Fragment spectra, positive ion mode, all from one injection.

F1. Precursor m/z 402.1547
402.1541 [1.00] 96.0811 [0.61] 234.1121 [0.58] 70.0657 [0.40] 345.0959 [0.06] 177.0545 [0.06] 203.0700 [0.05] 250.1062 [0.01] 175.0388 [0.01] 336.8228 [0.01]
Tentative composition C21H24NO7+. Estimated probability 0.69. Elutes at 208 s.
Annotated peaks: m/z 70.0657 C4H8N+; m/z 96.0811 C6H10N+; m/z 177.0545 C10H9O3+; m/z 203.0700 C12H11O3+; m/z 234.1121 C13H16NO3+; m/z 345.0959 C18H17O7+ loss of C3H7N; m/z 402.1541 precursor

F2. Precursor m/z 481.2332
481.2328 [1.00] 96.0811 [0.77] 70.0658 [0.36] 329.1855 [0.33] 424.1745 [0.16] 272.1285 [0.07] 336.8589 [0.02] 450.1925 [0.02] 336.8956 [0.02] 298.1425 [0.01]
Likely formula C27H32N2O6 ([M+H]+, ion C27H33N2O6+). Estimated probability 0.79. Elutes at 185 s.
Annotated peaks: m/z 70.0658 C4H8N+; m/z 96.0811 C6H10N+; m/z 272.1285 C16H18NO3+; m/z 329.1855 C19H25N2O3+; m/z 424.1745 C24H26NO6+ loss of C3H7N; m/z 481.2328 precursor

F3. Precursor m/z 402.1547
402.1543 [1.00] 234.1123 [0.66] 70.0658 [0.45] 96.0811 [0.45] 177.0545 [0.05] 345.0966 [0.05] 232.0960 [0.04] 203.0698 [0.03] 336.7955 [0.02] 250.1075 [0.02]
Tentative composition C21H24NO7+. Estimated probability 0.69. Elutes at 180 s.
Annotated peaks: m/z 70.0658 C4H8N+; m/z 96.0811 C6H10N+; m/z 177.0545 C10H9O3+; m/z 203.0698 C12H11O3+; m/z 232.0960 C13H14NO3+; m/z 234.1123 C13H16NO3+; m/z 345.0966 C18H17O7+ loss of C3H7N; m/z 402.1543 precursor

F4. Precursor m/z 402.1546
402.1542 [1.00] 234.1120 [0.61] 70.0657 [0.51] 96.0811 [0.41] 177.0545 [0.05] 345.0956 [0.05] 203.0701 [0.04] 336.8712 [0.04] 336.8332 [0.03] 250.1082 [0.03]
Tentative composition C21H24NO7+. Estimated probability 0.69. Elutes at 148 s.
Annotated peaks: m/z 70.0657 C4H8N+; m/z 96.0811 C6H10N+; m/z 177.0545 C10H9O3+; m/z 203.0701 C12H11O3+; m/z 234.1120 C13H16NO3+; m/z 250.1082 C13H16NO4+; m/z 345.0956 C18H17O7+ loss of C3H7N; m/z 402.1542 precursor

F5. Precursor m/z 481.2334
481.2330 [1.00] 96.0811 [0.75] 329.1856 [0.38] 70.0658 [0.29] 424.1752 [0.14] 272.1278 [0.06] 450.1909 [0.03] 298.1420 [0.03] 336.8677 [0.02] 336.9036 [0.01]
Likely formula C27H32N2O6 ([M+H]+, ion C27H33N2O6+). Estimated probability 0.79. Elutes at 189 s.
Annotated peaks: m/z 70.0658 C4H8N+; m/z 96.0811 C6H10N+; m/z 272.1278 C16H18NO3+; m/z 329.1856 C19H25N2O3+; m/z 424.1752 C24H26NO6+ loss of C3H7N; m/z 481.2330 precursor

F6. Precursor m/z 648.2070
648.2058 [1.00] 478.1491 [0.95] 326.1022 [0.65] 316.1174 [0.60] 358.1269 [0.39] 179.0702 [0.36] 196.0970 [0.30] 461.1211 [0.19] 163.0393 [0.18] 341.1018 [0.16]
Likely formula C34H33NO12 ([M+H]+, ion C34H34NO12+). Estimated probability 0.92. Elutes at 212 s.
Annotated peaks: m/z 163.0393 C9H7O3+; m/z 179.0702 C10H11O3+; m/z 196.0970 C10H14NO3+; m/z 316.1174 C17H18NO5+; m/z 326.1022 C18H16NO5+; m/z 341.1018 C19H17O6+; m/z 358.1269 C16H22O9+•; m/z 478.1491 C26H24NO8+; m/z 648.2058 precursor

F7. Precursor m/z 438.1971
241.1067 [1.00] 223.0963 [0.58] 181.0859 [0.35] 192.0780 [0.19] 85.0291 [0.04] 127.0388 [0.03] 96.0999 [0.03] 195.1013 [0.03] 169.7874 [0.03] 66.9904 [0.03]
Likely formula C18H28O11 ([M+NH4]+, ion C18H32NO11+). Estimated probability 0.98. Elutes at 196 s.
Ranked candidates for C18H28O11 [M+NH4]+: 0.08 COc1cc(C(O)C(CO)OC2OC(CO)C(O)C(O)C2O)cc(OC)c1OC; 0.04 COc1cc(C(O)C(O)COC2OC(CO)C(O)C(O)C2O)cc(OC)c1OC (in silico); 0.88 other
Annotated peaks: m/z 85.0291 C4H5O2+; m/z 181.0859 C10H13O3+; m/z 192.0780 C11H12O3+•; m/z 223.0963 C12H15O4+; m/z 241.1067 C12H17O5+

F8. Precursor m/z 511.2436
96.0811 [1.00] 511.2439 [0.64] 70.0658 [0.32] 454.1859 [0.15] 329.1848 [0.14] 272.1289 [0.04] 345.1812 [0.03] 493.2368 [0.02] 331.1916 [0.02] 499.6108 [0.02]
Formula C28H34N2O7 ([M+H]+), rings plus double bonds: 13. No structure assigned. Elutes at 208 s.
Annotated peaks: m/z 70.0658 C4H8N+; m/z 96.0811 C6H10N+; m/z 329.1848 C19H25N2O3+; m/z 454.1859 C25H28NO7+ loss of C3H7N; m/z 511.2439 precursor

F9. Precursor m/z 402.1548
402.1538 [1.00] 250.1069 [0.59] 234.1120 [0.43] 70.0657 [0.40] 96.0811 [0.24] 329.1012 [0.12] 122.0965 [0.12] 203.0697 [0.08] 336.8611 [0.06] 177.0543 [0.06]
Tentative composition C21H24NO7+. Estimated probability 0.69. Elutes at 122 s.
Annotated peaks: m/z 70.0657 C4H8N+; m/z 96.0811 C6H10N+; m/z 122.0965 C8H12N+; m/z 177.0543 C10H9O3+; m/z 203.0697 C12H11O3+; m/z 234.1120 C13H16NO3+; m/z 250.1069 C13H16NO4+; m/z 329.1012 C18H17O6+ loss of C3H7NO; m/z 402.1538 precursor

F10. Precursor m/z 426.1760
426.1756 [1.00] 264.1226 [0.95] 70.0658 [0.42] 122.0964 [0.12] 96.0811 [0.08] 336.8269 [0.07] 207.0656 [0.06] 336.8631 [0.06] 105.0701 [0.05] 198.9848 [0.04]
The ion is C20H28NO9+. Estimated probability 0.93. Elutes at 125 s.
Annotated peaks: m/z 70.0658 C4H8N+; m/z 96.0811 C6H10N+; m/z 105.0701 C8H9+; m/z 122.0964 C8H12N+; m/z 207.0656 C11H11O4+; m/z 264.1226 C14H18NO4+; m/z 426.1756 precursor

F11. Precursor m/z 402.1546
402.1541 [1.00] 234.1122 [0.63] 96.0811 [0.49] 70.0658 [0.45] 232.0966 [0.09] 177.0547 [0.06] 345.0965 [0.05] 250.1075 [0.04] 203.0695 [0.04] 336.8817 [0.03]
Tentative composition C21H24NO7+. Estimated probability 0.69. Elutes at 180 s.
Annotated peaks: m/z 70.0658 C4H8N+; m/z 96.0811 C6H10N+; m/z 177.0547 C10H9O3+; m/z 203.0695 C12H11O3+; m/z 232.0966 C13H14NO3+; m/z 234.1122 C13H16NO3+; m/z 250.1075 C13H16NO4+; m/z 345.0965 C18H17O7+ loss of C3H7N; m/z 402.1541 precursor

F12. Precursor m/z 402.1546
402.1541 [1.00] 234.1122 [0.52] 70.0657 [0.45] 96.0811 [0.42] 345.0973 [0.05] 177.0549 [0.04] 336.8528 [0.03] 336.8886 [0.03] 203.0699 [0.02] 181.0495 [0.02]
Tentative composition C21H24NO7+. Estimated probability 0.69. Elutes at 182 s.
Annotated peaks: m/z 70.0657 C4H8N+; m/z 96.0811 C6H10N+; m/z 177.0549 C10H9O3+; m/z 203.0699 C12H11O3+; m/z 234.1122 C13H16NO3+; m/z 345.0973 C18H17O7+ loss of C3H7N; m/z 402.1541 precursor

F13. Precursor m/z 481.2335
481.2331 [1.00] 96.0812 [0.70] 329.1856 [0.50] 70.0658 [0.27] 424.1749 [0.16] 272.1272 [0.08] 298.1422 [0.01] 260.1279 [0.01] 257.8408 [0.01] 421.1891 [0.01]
Likely formula C27H32N2O6 ([M+H]+, ion C27H33N2O6+). Estimated probability 0.79. Elutes at 212 s.
Annotated peaks: m/z 70.0658 C4H8N+; m/z 96.0812 C6H10N+; m/z 272.1272 C16H18NO3+; m/z 329.1856 C19H25N2O3+; m/z 424.1749 C24H26NO6+ loss of C3H7N; m/z 481.2331 precursor

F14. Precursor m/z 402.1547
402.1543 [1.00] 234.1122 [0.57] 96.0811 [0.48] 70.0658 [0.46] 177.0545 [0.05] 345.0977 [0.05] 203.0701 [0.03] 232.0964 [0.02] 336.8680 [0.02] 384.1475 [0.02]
Tentative composition C21H24NO7+. Estimated probability 0.69. Elutes at 182 s.
Annotated peaks: m/z 70.0658 C4H8N+; m/z 96.0811 C6H10N+; m/z 177.0545 C10H9O3+; m/z 203.0701 C12H11O3+; m/z 232.0964 C13H14NO3+; m/z 234.1122 C13H16NO3+; m/z 345.0977 C18H17O7+ loss of C3H7N; m/z 402.1543 precursor

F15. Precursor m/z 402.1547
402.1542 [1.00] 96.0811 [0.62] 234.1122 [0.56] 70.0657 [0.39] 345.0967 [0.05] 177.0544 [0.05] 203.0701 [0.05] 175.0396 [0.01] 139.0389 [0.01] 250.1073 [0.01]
Tentative composition C21H24NO7+. Estimated probability 0.69. Elutes at 209 s.
Annotated peaks: m/z 70.0657 C4H8N+; m/z 96.0811 C6H10N+; m/z 177.0544 C10H9O3+; m/z 203.0701 C12H11O3+; m/z 234.1122 C13H16NO3+; m/z 345.0967 C18H17O7+ loss of C3H7N; m/z 402.1542 precursor

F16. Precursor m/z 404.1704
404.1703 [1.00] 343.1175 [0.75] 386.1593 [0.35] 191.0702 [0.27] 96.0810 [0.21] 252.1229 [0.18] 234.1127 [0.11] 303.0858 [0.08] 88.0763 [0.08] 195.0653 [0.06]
Likely formula C21H25NO7 ([M+H]+, ion C21H26NO7+). Estimated probability 0.97. Elutes at 198 s.
Annotated peaks: m/z 88.0763 C4H10NO+; m/z 96.0810 C6H10N+; m/z 191.0702 C11H11O3+; m/z 195.0653 C10H11O4+; m/z 234.1127 C13H16NO3+; m/z 252.1229 C13H18NO4+; m/z 303.0858 C16H15O6+; m/z 343.1175 C19H19O6+ loss of C2H7NO; m/z 386.1593 C21H24NO6+ loss of H2O; m/z 404.1703 precursor

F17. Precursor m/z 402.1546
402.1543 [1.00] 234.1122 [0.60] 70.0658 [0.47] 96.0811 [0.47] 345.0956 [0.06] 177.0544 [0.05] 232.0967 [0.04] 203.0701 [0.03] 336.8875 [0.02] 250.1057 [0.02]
Tentative composition C21H24NO7+. Estimated probability 0.69. Elutes at 181 s.
Annotated peaks: m/z 70.0658 C4H8N+; m/z 96.0811 C6H10N+; m/z 177.0544 C10H9O3+; m/z 203.0701 C12H11O3+; m/z 232.0967 C13H14NO3+; m/z 234.1122 C13H16NO3+; m/z 345.0956 C18H17O7+ loss of C3H7N; m/z 402.1543 precursor

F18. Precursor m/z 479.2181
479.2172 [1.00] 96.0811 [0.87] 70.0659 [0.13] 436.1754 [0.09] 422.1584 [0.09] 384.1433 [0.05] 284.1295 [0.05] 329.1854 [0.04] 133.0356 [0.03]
No confident match or formula. Elutes at 212 s.

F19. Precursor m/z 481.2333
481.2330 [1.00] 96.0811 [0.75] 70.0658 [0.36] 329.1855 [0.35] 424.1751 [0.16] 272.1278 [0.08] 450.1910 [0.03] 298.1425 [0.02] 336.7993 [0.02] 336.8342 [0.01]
Likely formula C27H32N2O6 ([M+H]+, ion C27H33N2O6+). Estimated probability 0.79. Elutes at 185 s.
Annotated peaks: m/z 70.0658 C4H8N+; m/z 96.0811 C6H10N+; m/z 272.1278 C16H18NO3+; m/z 329.1855 C19H25N2O3+; m/z 424.1751 C24H26NO6+ loss of C3H7N; m/z 481.2330 precursor

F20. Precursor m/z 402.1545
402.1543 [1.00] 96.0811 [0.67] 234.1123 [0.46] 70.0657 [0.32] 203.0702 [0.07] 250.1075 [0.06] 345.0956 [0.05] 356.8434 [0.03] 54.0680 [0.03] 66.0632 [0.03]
Tentative composition C21H24NO7+. Estimated probability 0.69. Elutes at 210 s.
Annotated peaks: m/z 70.0657 C4H8N+; m/z 96.0811 C6H10N+; m/z 203.0702 C12H11O3+; m/z 234.1123 C13H16NO3+; m/z 250.1075 C13H16NO4+; m/z 345.0956 C18H17O7+ loss of C3H7N; m/z 402.1543 precursor

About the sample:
Organism: Areca catechu
Acquired on: Orbitrap Fusion
Material: stem
Setting: botanical garden, adult live plants
Study: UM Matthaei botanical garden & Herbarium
Tags: Plant peptides
